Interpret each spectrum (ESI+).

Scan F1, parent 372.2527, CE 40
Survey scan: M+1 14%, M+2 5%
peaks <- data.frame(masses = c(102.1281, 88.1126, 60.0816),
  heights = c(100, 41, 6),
  assignment = c("C6H16N+", "C5H14N+", "C3H10N+"))
Result: C23H34NO3+ fits the precursor and fragments; [M+H]+ of C23H33NO3. Structure not assigned. Elutes at 0.5 min.

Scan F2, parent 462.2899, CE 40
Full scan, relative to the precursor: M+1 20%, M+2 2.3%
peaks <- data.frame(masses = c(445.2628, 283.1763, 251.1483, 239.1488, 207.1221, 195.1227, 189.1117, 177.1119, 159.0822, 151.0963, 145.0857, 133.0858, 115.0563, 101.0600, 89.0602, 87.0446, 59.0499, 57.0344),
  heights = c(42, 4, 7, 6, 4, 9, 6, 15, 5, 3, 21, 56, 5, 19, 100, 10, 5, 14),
  assignment = c(NA, "C12H27O7+", "C11H23O6+", "C10H23O6+", NA, "C8H19O5+", "C9H17O4+", "C8H17O4+", NA, NA, "C7H13O3+", "C6H13O3+", NA, "C5H9O2+", "C4H9O2+", "C4H7O2+", "C3H7O+", "C3H5O+"))
Result: Ion C19H44NO11+, likely [M+NH4]+ of C19H40O11; structure open. Class: Glycerolipids. Estimated probability 0.97. Elutes at 0.6 min.
Structure candidates for C19H40O11 [M+NH4]+, most likely first: 6% OCCOCCOCCOCCOCC(O)COCCOCCOCCOCCO (in silico); 5% OCCOCCOCCOCCOCCOCC(O)COCCOCCOCCO (in silico); 89% something else

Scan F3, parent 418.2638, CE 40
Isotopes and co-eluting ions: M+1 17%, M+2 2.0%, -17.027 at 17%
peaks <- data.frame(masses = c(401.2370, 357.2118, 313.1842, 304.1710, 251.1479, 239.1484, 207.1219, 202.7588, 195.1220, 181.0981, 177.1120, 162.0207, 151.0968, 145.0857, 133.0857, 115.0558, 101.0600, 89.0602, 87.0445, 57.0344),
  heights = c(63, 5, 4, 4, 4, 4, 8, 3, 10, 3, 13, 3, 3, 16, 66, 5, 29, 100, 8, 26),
  assignment = c("C17H37O10+ (NH3 lost)", "C15H33O9+ (C2H7NO lost)", NA, NA, NA, "C10H23O6+", NA, NA, NA, NA, "C8H17O4+", NA, NA, "C7H13O3+", "C6H13O3+", NA, "C5H9O2+", "C4H9O2+", "C4H7O2+", "C3H5O+"))
Result: Ion C17H40NO10+, likely [M+NH4]+ of C17H36O10; structure open. Class: Glycerolipids. Estimated probability 0.98. Elutes at 0.6 min.
Structure candidates for C17H36O10 [M+NH4]+, most likely first: 8% OCCOCCOCCOCCOCCOCC(O)COCCOCCO (in silico); 7% OCCOCCOCCOCCOCC(O)COCCOCCOCCO (in silico); 85% something else

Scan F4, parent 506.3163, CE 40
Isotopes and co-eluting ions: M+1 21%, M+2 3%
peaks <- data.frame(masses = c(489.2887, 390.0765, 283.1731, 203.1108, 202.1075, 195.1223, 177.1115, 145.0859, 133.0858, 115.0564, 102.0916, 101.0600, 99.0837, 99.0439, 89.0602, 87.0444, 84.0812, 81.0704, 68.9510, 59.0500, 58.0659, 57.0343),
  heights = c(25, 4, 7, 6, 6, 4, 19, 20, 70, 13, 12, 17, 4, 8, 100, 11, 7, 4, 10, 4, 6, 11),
  assignment = c(NA, NA, NA, NA, "C9H16NO4+", "C8H19O5+", NA, "C7H13O3+", "C6H13O3+", NA, NA, "C5H9O2+", NA, "C5H7O2+", "C4H9O2+", "C4H7O2+", NA, "C6H9+", NA, "C3H7O+", NA, "C3H5O+"))
Result: Ion C21H48NO12+, likely [M+NH4]+ of C21H44O12; structure open. Estimated probability 0.95. Elutes at 0.6 min.
Structure candidates for C21H44O12 [M+NH4]+, most likely first: 6% OCCOCCOCCOCCOCCOCC(O)COCCOCCOCCOCCO (in silico); 6% OCCOCCOCCOCCOCCOCCOCC(O)COCCOCCOCCO (in silico); 88% something else

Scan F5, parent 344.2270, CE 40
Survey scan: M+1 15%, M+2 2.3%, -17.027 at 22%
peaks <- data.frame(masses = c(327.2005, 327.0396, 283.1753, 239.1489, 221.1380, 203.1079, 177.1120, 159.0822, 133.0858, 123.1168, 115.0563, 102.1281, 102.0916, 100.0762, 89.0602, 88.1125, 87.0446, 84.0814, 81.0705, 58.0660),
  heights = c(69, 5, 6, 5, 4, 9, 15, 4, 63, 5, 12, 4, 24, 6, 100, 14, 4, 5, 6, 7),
  assignment = c("C14H31O8+ (NH3 lost)", NA, "C12H27O7+ (C2H7NO lost)", "C10H23O6+", NA, NA, "C8H17O4+", NA, "C6H13O3+", "C9H15+", NA, NA, NA, NA, "C4H9O2+", NA, NA, NA, "C6H9+", NA))
Result: The ion is C14H34NO8+. Class: Organooxygen compounds. Estimated probability 1.00. Elutes at 0.6 min.

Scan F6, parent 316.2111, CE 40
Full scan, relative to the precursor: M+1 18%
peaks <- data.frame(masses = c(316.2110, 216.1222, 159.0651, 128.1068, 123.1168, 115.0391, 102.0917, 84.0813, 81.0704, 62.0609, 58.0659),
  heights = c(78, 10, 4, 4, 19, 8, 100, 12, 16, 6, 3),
  assignment = c("C16H30NO5+ precursor", NA, "C7H11O4+", NA, "C9H15+", "C5H7O3+", "C5H12NO+", "C5H10N+", "C6H9+", "C2H8NO+", NA))
Result: Ion C16H30NO5+, likely [M+H]+ of C16H29NO5; structure open. Class: Fatty Acyls. Estimated probability 0.88. Elutes at 0.6 min.
Structure candidates for C16H29NO5 [M+H]+, most likely first: 11% COC(=O)CCC(=O)OCCN1C(C)(C)CC(O)CC1(C)C; 3% CC1(C)CC(OC(=O)CCCC(=O)O)CC(C)(C)N1CCO (in silico); 3% COC(=O)CCC(=O)OC1CC(C)(C)N(CCO)C(C)(C)C1 (in silico); 83% something else

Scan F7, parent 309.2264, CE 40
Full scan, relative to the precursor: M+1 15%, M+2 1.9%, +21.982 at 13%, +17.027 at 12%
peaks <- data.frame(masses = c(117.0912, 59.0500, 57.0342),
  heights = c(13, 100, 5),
  assignment = c("C6H13O2+", "C3H7O+", "C3H5O+"))
Result: Ion C15H33O6+, likely [M+H]+ of C15H32O6; structure open. Class: Organooxygen compounds. Estimated probability 1.00. Elutes at 0.6 min.
Structure candidates for C15H32O6 [M+H]+, most likely first: 28% PPG (5), CC(O)COC(C)COC(C)COC(C)COC(C)CO; 8% CC(O)COCC(C)OC(C)COCC(C)OC(C)CO; 4% CC(O)COC(C)COCC(C)OCC(C)OCC(C)O; 3% OCCCOCCCOCCCOCCCOCCCO; 57% something else

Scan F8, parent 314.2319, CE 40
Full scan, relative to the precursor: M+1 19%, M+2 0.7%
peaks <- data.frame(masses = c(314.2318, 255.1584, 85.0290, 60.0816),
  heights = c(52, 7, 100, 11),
  assignment = c("C17H32NO4+ precursor", "C14H23O4+ (C3H9N lost)", "C4H5O2+", "C3H10N+"))
Result: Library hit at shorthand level: CAR 10:1 | C17H32NO4 | [M]+. Class: acylcarnitine. Elutes at 0.6 min.

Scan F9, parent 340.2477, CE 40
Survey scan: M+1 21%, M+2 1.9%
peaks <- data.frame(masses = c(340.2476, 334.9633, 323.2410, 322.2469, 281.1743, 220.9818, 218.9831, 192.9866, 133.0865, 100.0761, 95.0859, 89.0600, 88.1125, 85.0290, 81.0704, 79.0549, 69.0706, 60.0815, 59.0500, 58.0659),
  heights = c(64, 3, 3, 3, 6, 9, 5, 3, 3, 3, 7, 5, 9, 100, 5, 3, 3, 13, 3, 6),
  assignment = c("C19H34NO4+ precursor", NA, NA, NA, "C16H25O4+ (C3H9N lost)", NA, NA, NA, NA, NA, "C7H11+", NA, "C5H14N+", "C4H5O2+", "C6H9+", NA, NA, "C3H10N+", NA, "C3H8N+"))
Result: Fragments are those of a acylcarnitine. Mass fits CAR 12:2, C19H33NO4, as [M+H]+. Elutes at 0.7 min.

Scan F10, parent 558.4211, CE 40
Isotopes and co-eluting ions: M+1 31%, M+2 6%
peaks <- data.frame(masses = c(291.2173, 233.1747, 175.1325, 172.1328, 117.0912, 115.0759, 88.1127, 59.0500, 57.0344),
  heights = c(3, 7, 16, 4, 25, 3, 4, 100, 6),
  assignment = c(NA, "C12H25O4+", "C9H19O3+", NA, "C6H13O2+", NA, NA, "C3H7O+", "C3H5O+"))
Result: C27H56O10, seen as [M+NH4]+; assigned to PPG (9), CC(O)COC(C)COC(C)COC(C)COC(C)COC(C)COC(C)COC(C)COC(C)CO. Class: Organooxygen compounds. Estimated probability 0.96. Elutes at 0.7 min.
Structure candidates for C27H56O10 [M+NH4]+, most likely first: 96% PPG (9), CC(O)COC(C)COC(C)COC(C)COC(C)COC(C)COC(C)COC(C)COC(C)CO; 4% something else

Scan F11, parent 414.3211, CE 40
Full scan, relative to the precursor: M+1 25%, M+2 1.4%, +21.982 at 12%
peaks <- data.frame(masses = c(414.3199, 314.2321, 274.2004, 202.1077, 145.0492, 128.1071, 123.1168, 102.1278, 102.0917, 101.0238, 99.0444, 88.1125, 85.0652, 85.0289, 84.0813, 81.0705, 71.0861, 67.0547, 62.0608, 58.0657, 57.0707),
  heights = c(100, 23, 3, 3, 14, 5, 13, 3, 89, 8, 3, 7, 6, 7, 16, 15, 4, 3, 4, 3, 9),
  assignment = c("C23H44NO5+ precursor", "C17H32NO4+", NA, NA, "C6H9O4+", "C7H14NO+", "C9H15+", NA, "C5H12NO+", "C4H5O3+", NA, "C5H14N+", "C5H9O+", "C4H5O2+", "C5H10N+", "C6H9+", "C5H11+", NA, "C2H8NO+", NA, "C4H9+"))
Result: Best ion formula, uncertain: C23H44NO5+. Estimated probability 0.50. Elutes at 0.7 min.

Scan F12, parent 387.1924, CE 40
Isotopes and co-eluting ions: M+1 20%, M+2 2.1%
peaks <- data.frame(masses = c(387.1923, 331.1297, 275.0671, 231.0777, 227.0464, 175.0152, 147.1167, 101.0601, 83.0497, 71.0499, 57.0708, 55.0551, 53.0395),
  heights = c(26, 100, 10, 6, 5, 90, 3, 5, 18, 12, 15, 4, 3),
  assignment = c("C21H32KO4+ precursor", "C17H24KO4+ (C4H8 lost)", NA, "C12H16KO2+", "C12H12KO2+", "C8H8KO2+", NA, "C5H9O2+", "C5H7O+", "C4H7O+", "C4H9+", "C4H7+", NA))
Result: The ion is C21H32KO4+. This ion alone may not settle the call. Estimated probability 0.98. Elutes at 0.7 min.

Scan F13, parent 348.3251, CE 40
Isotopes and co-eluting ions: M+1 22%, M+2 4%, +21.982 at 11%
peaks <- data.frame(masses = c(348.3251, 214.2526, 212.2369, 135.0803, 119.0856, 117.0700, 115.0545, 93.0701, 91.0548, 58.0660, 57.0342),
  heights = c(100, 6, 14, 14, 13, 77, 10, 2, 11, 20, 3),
  assignment = c("C23H42NO+ precursor", "C14H32N+", "C14H30N+", "C9H11O+", "C9H11+", "C9H9+", "C9H7+", NA, "C7H7+", "C3H8N+", NA))
Result: The ion is C23H42NO+. Class: Benzene and substituted derivatives. Estimated probability 1.00. Elutes at 0.8 min.

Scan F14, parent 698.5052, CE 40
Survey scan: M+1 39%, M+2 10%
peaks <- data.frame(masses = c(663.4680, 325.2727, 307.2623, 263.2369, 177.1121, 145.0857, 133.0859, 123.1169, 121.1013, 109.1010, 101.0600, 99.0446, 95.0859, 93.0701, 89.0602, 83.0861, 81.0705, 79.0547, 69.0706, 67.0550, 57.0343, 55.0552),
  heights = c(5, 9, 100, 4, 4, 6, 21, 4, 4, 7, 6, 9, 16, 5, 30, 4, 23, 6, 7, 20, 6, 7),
  assignment = c("C35H67O11+ (H2O + NH3 lost)", NA, "C20H35O2+", "C18H31O+", NA, "C7H13O3+", "C6H13O3+", "C9H15+", NA, "C8H13+", "C5H9O2+", "C5H7O2+", "C7H11+", "C7H9+", "C4H9O2+", "C6H11+", "C6H9+", "C6H7+", "C5H9+", "C5H7+", "C3H5O+", "C4H7+"))
Result: Ion C35H72NO12+, likely [M+NH4]+ of C35H68O12; structure open. Class: Fatty Acyls. Estimated probability 0.91. Elutes at 0.8 min.

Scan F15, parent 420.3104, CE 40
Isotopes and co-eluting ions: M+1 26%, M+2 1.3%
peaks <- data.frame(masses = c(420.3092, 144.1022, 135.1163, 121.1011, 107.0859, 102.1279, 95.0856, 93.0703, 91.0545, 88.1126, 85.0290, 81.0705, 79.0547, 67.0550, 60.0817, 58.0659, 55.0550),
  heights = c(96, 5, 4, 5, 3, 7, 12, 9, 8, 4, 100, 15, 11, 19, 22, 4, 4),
  assignment = c("C25H42NO4+ precursor", "C7H14NO2+", NA, "C9H13+", "C8H11+", NA, "C7H11+", "C7H9+", "C7H7+", NA, "C4H5O2+", "C6H9+", "C6H7+", "C5H7+", "C3H10N+", NA, "C4H7+"))
Result: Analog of CAR 18:2; mass difference -4.0313, -H4. (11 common, 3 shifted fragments) So [M+H]+ of C25H41NO4. Probably four fewer hydrogens (two more double bonds or rings); the site is not known. The link is tentative. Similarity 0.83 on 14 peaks. Elutes at 0.8 min.

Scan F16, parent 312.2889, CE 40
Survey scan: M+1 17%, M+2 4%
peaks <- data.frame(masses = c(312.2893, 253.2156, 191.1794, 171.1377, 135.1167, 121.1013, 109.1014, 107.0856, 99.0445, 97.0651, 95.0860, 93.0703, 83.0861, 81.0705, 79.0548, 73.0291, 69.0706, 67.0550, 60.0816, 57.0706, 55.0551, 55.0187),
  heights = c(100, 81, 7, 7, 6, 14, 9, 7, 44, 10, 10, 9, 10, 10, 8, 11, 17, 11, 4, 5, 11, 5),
  assignment = c("C19H38NO2+ precursor", "C16H29O2+ (C3H9N lost)", NA, "C10H19O2+", "C10H15+", "C9H13+", "C8H13+", "C8H11+", "C5H7O2+", "C6H9O+", "C7H11+", "C7H9+", "C6H11+", "C6H9+", "C6H7+", "C3H5O2+", "C5H9+", "C5H7+", "C3H10N+", "C4H9+", "C4H7+", "C3H3O+"))
Result: Ion C19H38NO2+, likely [M]+ of C19H38NO2; structure open. Class: Organonitrogen compounds. Estimated probability 0.92. Elutes at 0.9 min.

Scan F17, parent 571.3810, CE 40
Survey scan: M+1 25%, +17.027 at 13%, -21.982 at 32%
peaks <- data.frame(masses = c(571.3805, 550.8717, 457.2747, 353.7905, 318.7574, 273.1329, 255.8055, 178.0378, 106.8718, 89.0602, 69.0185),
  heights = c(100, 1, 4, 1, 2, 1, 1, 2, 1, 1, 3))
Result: Unknown. Elutes at 0.9 min.

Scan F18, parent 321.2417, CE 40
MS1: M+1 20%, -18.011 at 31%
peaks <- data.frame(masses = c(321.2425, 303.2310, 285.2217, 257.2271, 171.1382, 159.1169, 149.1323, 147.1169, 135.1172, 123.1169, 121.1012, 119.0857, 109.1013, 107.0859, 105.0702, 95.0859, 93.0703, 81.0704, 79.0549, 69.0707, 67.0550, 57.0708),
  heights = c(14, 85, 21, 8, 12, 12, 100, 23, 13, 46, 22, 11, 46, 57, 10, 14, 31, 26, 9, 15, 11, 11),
  assignment = c("C20H33O3+ precursor", "C20H31O2+ (H2O lost)", "C20H29O+ (2 H2O lost)", "C19H29+ (CH2O2 + H2O lost)", "C10H19O2+", "C12H15+", "C11H17+", "C11H15+", "C10H15+", "C9H15+", "C9H13+", "C9H11+", "C8H13+", "C8H11+", "C8H9+", "C7H11+", "C7H9+", "C6H9+", "C6H7+", "C5H9+", "C5H7+", "C4H9+"))
Result: Ion C20H33O3+, likely [M+H]+ of C20H32O3; structure open. Class: Prenol lipids. Estimated probability 0.82. Elutes at 0.9 min.

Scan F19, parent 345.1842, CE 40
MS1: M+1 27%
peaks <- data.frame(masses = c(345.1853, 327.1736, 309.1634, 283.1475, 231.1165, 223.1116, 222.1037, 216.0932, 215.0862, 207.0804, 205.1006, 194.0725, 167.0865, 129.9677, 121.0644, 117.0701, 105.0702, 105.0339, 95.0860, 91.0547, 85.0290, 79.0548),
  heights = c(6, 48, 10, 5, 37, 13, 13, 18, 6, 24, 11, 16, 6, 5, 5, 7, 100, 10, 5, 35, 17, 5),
  assignment = c("C24H25O2+ precursor", "C24H23O+ (H2O lost)", "C24H21+ (2 H2O lost)", "C22H19+ (C2H6O2 lost)", "C18H15+", "C16H15O+", "C16H14O+•", "C17H12+•", "C17H11+", "C15H11O+", NA, "C14H10O+•", "C13H11+", NA, "C8H9O+", "C9H9+", "C8H9+", "C7H5O+", "C7H11+", "C7H7+", "C4H5O2+", "C6H7+"))
Result: Ion C24H25O2+, likely [M+H]+ of C24H24O2; structure open. Estimated probability 0.94. Elutes at 0.9 min.

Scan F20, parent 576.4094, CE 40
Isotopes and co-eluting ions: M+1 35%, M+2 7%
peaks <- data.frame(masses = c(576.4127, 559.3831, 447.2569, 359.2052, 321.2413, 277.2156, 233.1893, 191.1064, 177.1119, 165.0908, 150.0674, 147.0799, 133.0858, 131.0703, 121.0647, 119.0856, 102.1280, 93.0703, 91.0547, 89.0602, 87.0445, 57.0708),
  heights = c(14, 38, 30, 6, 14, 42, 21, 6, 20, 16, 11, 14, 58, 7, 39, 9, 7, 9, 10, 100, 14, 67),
  assignment = c("C30H58NO9+ precursor", "C30H55O9+ (NH3 lost)", NA, NA, NA, "C18H29O2+", NA, "C12H15O2+", "C8H17O4+", "C10H13O2+", "C9H10O2+•", "C10H11O+", "C6H13O3+", "C6H11O3+", "C8H9O+", "C9H11+", NA, "C7H9+", "C7H7+", "C4H9O2+", "C4H7O2+", "C4H9+"))
Result: The ion is C30H58NO9+. Estimated probability 1.00. Elutes at 0.9 min.

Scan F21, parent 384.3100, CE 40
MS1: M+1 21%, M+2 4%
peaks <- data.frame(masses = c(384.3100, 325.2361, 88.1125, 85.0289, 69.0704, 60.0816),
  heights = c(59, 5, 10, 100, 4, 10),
  assignment = c("C22H42NO4+ precursor", NA, "C5H14N+", "C4H5O2+", "C5H9+", "C3H10N+"))
Result: Fragments are those of a acylcarnitine. Mass fits CAR 15:1, C22H41NO4, as [M+H]+. Elutes at 0.9 min.

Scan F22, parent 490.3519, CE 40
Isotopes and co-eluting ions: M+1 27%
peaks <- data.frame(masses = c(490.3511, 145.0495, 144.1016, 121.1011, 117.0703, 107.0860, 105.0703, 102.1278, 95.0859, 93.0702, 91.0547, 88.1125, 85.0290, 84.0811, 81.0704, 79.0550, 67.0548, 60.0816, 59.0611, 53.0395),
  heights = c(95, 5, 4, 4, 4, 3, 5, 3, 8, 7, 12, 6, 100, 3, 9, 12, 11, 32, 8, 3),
  assignment = c("C29H48NO5+ precursor", "C6H9O4+", NA, NA, NA, NA, "C8H9+", NA, "C7H11+", "C7H9+", "C7H7+", "C5H14N+", "C4H5O2+", NA, "C6H9+", "C6H7+", "C5H7+", "C3H10N+", NA, NA))
Result: The ion is C29H48NO5+. Class: Fatty Acyls. Estimated probability 1.00. Elutes at 0.9 min.

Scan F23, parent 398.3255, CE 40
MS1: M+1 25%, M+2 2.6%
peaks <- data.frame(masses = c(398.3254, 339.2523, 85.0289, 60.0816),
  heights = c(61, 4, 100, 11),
  assignment = c("C23H44NO4+ precursor", NA, "C4H5O2+", "C3H10N+"))
Result: The ion is C23H44NO4+. Class: Fatty Acyls. Estimated probability 1.00. Elutes at 1.0 min.

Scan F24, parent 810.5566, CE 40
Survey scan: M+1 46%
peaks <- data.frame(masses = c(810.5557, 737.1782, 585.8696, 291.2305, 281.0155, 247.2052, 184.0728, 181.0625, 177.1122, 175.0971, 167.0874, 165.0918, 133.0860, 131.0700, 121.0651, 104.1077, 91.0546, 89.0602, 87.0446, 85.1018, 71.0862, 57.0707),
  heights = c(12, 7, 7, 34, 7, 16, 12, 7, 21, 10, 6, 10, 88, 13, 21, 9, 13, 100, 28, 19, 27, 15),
  assignment = c("C41H80NO14+ precursor", NA, NA, NA, "C8H9O11+", "C17H27O+", "C9H12O4+•", NA, "C8H17O4+", "C8H15O4+", NA, "C10H13O2+", "C6H13O3+", "C6H11O3+", "C8H9O+", NA, "C7H7+", "C4H9O2+", "C4H7O2+", "C6H13+", "C5H11+", "C4H9+"))
Result: Ion C41H80NO14+, likely [M+NH4]+ of C41H76O14; structure open. Class: Phenol ethers. Estimated probability 0.92. Elutes at 1.0 min.
Structure candidates for C41H76O14 [M+NH4]+, most likely first: 46% CCCCCCCCCc1ccc(OCCOCCOCCOCCOCCOCCOCCOCCOCCOCCOCCOCCOCCO)cc1; 7% CCCCCCC(C)(C)c1ccc(OCCOCCOCCOCCOCCOCCOCCOCCOCCOCCOCCOCCOCCO)cc1; 5% CCC(C)CCC(CC)c1ccc(OCCOCCOCCOCCOCCOCCOCCOCCOCCOCCOCCOCCOCCO)cc1; 4% CCCCCC(C)(CC)c1ccc(OCCOCCOCCOCCOCCOCCOCCOCCOCCOCCOCCOCCOCCO)cc1; 38% something else

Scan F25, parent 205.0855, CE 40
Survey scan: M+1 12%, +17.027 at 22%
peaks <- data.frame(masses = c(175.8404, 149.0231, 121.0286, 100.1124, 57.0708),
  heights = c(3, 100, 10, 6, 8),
  assignment = c(NA, "C8H5O3+ (C4H8 lost)", "C7H5O2+ (C5H8O lost)", NA, "C4H9+"))
Result: The ion is C12H13O3+. Class: Benzene and substituted derivatives. Estimated probability 1.00. Elutes at 1.0 min.

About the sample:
Sample origin: Mus musculus
Acquired on: Thermo Q Exactive Plus Orbitrap
Study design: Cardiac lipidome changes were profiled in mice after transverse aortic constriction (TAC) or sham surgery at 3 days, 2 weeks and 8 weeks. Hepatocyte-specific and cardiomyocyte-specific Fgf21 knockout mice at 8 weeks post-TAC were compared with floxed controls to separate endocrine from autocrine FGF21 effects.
Sample: treatment: sham surgery (control); time: 3 days post-surgery; method: positive ion mode, reversed phase C18; genotype: Fgf21 floxed control (wild type); material: heart
Dataset: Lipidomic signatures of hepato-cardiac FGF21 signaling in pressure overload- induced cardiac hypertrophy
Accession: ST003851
